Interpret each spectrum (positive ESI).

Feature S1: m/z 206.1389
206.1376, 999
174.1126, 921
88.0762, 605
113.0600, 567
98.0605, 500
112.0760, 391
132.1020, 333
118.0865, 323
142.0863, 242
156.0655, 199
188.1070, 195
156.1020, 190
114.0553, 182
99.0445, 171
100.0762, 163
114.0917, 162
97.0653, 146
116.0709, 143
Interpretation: The ion is C9H20NO4+. Confidence 1.00. It comes off at 0.6 min.
Annotated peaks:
206.1376: precursor
174.1126: C8H16NO3+
156.1020: C8H14NO2+
142.0863: C7H12NO2+
132.1020: C6H14NO2+
118.0865: C5H12NO2+
116.0709: C5H10NO2+
114.0917: C6H12NO+
113.0600: C6H9O2+
112.0760: C6H10NO+
100.0762: C5H10NO+
99.0445: C5H7O2+
98.0605: C5H8NO+
97.0653: C6H9O+
88.0762: C4H10NO+

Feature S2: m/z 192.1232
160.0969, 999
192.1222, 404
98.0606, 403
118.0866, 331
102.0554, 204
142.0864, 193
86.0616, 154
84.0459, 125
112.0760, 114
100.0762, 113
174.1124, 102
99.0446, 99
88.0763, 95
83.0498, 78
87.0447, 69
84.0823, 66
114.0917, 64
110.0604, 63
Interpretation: The ion is C8H18NO4+. Class: Organooxygen compounds. Confidence 1.00. It comes off at 0.6 min.
Annotated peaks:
192.1222: precursor
174.1124: C8H16NO3+
160.0969: C7H14NO3+
142.0864: C7H12NO2+
118.0866: C5H12NO2+
114.0917: C6H12NO+
112.0760: C6H10NO+
110.0604: C6H8NO+
102.0554: C4H8NO2+
100.0762: C5H10NO+
99.0446: C5H7O2+
98.0606: C5H8NO+
88.0763: C4H10NO+
87.0447: C4H7O2+
83.0498: C5H7O+

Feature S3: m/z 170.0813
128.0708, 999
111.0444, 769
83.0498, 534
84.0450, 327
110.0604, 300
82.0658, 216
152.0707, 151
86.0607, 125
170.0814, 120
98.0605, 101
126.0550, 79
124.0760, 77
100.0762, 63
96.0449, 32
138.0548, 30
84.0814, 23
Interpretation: The ion is C8H12NO3+. Confidence 1.00. It comes off at 0.7 min.
Annotated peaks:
170.0814: precursor
152.0707: C8H10NO2+
128.0708: C6H10NO2+
126.0550: C6H8NO2+
124.0760: C7H10NO+
111.0444: C6H7O2+
110.0604: C6H8NO+
100.0762: C5H10NO+
98.0605: C5H8NO+
86.0607: C4H8NO+
84.0450: C4H6NO+
83.0498: C5H7O+
82.0658: C5H8N+

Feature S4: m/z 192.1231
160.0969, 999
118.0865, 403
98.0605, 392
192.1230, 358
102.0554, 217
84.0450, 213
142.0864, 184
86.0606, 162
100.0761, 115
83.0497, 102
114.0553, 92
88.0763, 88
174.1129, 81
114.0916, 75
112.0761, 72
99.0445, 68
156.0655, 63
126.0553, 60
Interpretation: The ion is C8H18NO4+. Confidence 1.00. It comes off at 0.7 min.
Annotated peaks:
192.1230: precursor
174.1129: C8H16NO3+
160.0969: C7H14NO3+
142.0864: C7H12NO2+
126.0553: C6H8NO2+
118.0865: C5H12NO2+
114.0916: C6H12NO+
114.0553: C5H8NO2+
112.0761: C6H10NO+
102.0554: C4H8NO2+
100.0761: C5H10NO+
99.0445: C5H7O2+
98.0605: C5H8NO+
88.0763: C4H10NO+
86.0606: C4H8NO+
84.0450: C4H6NO+
83.0497: C5H7O+

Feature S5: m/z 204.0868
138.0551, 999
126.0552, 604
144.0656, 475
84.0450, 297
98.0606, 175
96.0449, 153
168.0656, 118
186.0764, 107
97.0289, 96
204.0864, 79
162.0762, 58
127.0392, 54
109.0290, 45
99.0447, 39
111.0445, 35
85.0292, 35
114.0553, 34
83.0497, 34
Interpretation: The ion is C8H14NO5+. Possibly formed in the source. Confidence 1.00. It comes off at 0.7 min.
Annotated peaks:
204.0864: precursor
186.0764: C8H12NO4+
168.0656: C8H10NO3+
162.0762: C6H12NO4+
144.0656: C6H10NO3+
138.0551: C7H8NO2+
127.0392: C6H7O3+
126.0552: C6H8NO2+
109.0290: C6H5O2+
98.0606: C5H8NO+
97.0289: C5H5O2+
96.0449: C5H6NO+
84.0450: C4H6NO+

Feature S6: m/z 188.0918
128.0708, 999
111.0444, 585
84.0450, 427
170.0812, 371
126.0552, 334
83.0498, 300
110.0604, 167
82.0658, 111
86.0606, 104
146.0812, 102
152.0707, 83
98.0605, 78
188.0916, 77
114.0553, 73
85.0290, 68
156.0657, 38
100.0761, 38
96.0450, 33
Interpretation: The ion is C8H14NO4+. Class: Organooxygen compounds. Confidence 1.00. It comes off at 0.7 min.
Annotated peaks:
188.0916: precursor
170.0812: C8H12NO3+
152.0707: C8H10NO2+
146.0812: C6H12NO3+
128.0708: C6H10NO2+
126.0552: C6H8NO2+
114.0553: C5H8NO2+
111.0444: C6H7O2+
110.0604: C6H8NO+
98.0605: C5H8NO+
86.0606: C4H8NO+
85.0290: C4H5O2+
84.0450: C4H6NO+
83.0498: C5H7O+
82.0658: C5H8N+

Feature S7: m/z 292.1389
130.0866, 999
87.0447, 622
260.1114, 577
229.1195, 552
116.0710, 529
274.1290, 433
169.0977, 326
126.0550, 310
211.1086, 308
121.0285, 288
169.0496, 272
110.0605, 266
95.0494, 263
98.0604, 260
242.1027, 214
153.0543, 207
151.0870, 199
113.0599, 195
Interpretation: The ion is C12H22NO7+. Confidence 0.99. It comes off at 0.8 min.
Annotated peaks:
274.1290: C12H20NO6+
242.1027: C11H16NO5+
153.0543: C8H9O3+
130.0866: C6H12NO2+
126.0550: C6H8NO2+
121.0285: C7H5O2+
116.0710: C5H10NO2+
113.0599: C6H9O2+
110.0605: C6H8NO+
98.0604: C5H8NO+
95.0494: C6H7O+
87.0447: C4H7O2+

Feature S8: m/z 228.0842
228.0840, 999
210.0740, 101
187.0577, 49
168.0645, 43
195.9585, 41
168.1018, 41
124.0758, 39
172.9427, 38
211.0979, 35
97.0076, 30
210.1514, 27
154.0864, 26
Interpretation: The ion is C8H15NNaO5+. Confidence 0.92. It comes off at 0.8 min.
Candidates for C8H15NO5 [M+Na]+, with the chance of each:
CC(=O)OCC(NC(C)CO)C(=O)O 0.10
none of these 0.90
Annotated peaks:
228.0840: precursor
210.0740: C8H13NNaO4+
187.0577: C6H12NaO5+
168.0645: C6H11NNaO3+
154.0864: C8H12NO2+
124.0758: C7H10NO+

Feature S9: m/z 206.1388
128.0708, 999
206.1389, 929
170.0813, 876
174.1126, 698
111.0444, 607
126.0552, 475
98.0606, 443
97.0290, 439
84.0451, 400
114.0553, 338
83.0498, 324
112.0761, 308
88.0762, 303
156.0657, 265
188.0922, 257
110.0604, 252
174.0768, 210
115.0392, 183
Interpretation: The ion is C9H20NO4+. Confidence 1.00. It comes off at 0.7 min.
Annotated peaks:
206.1389: precursor
174.1126: C8H16NO3+
128.0708: C6H10NO2+
126.0552: C6H8NO2+
112.0761: C6H10NO+
111.0444: C6H7O2+
110.0604: C6H8NO+
98.0606: C5H8NO+
97.0290: C5H5O2+
88.0762: C4H10NO+
84.0451: C4H6NO+
83.0498: C5H7O+

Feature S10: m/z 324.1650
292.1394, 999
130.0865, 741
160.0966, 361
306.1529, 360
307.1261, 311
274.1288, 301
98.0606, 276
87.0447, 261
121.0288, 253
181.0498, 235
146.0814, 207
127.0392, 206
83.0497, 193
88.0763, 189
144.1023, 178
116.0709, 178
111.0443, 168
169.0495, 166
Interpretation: Likely formula C13H25NO8 ([M+H]+, ion C13H26NO8+). Confidence 0.94. It comes off at 0.7 min.
Annotated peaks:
292.1394: C12H22NO7+
274.1288: C12H20NO6+
169.0495: C8H9O4+
160.0966: C7H14NO3+
146.0814: C6H12NO3+
144.1023: C7H14NO2+
130.0865: C6H12NO2+
127.0392: C6H7O3+
121.0288: C7H5O2+
116.0709: C5H10NO2+
111.0443: C6H7O2+
98.0606: C5H8NO+
88.0763: C4H10NO+
87.0447: C4H7O2+
83.0497: C5H7O+

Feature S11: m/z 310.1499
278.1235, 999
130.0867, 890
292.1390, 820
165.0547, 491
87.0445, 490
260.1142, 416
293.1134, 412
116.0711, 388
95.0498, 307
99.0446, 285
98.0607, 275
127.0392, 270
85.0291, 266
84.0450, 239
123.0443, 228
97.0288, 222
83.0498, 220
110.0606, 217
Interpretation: Likely formula C12H23NO8 ([M+H]+, ion C12H24NO8+). Confidence 0.94. It comes off at 0.7 min.
Annotated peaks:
278.1235: C11H20NO7+
260.1142: C11H18NO6+
165.0547: C9H9O3+
130.0867: C6H12NO2+
127.0392: C6H7O3+
123.0443: C7H7O2+
116.0711: C5H10NO2+
110.0606: C6H8NO+
99.0446: C5H7O2+
98.0607: C5H8NO+
97.0288: C5H5O2+
95.0498: C6H7O+
87.0445: C4H7O2+
85.0291: C4H5O2+
84.0450: C4H6NO+
83.0498: C5H7O+

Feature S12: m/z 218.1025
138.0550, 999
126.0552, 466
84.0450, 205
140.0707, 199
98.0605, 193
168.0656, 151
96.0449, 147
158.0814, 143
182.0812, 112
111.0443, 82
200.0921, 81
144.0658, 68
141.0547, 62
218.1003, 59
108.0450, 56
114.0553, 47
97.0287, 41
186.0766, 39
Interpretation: The ion is C9H16NO5+. Confidence 1.00. It comes off at 0.7 min.
Annotated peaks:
200.0921: C9H14NO4+
182.0812: C9H12NO3+
168.0656: C8H10NO3+
158.0814: C7H12NO3+
144.0658: C6H10NO3+
141.0547: C7H9O3+
140.0707: C7H10NO2+
138.0550: C7H8NO2+
126.0552: C6H8NO2+
114.0553: C5H8NO2+
111.0443: C6H7O2+
108.0450: C6H6NO+
98.0605: C5H8NO+
97.0287: C5H5O2+
96.0449: C5H6NO+
84.0450: C4H6NO+

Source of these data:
Source given for the study: environmental samples
Acquired on: Q Exactive
Preparation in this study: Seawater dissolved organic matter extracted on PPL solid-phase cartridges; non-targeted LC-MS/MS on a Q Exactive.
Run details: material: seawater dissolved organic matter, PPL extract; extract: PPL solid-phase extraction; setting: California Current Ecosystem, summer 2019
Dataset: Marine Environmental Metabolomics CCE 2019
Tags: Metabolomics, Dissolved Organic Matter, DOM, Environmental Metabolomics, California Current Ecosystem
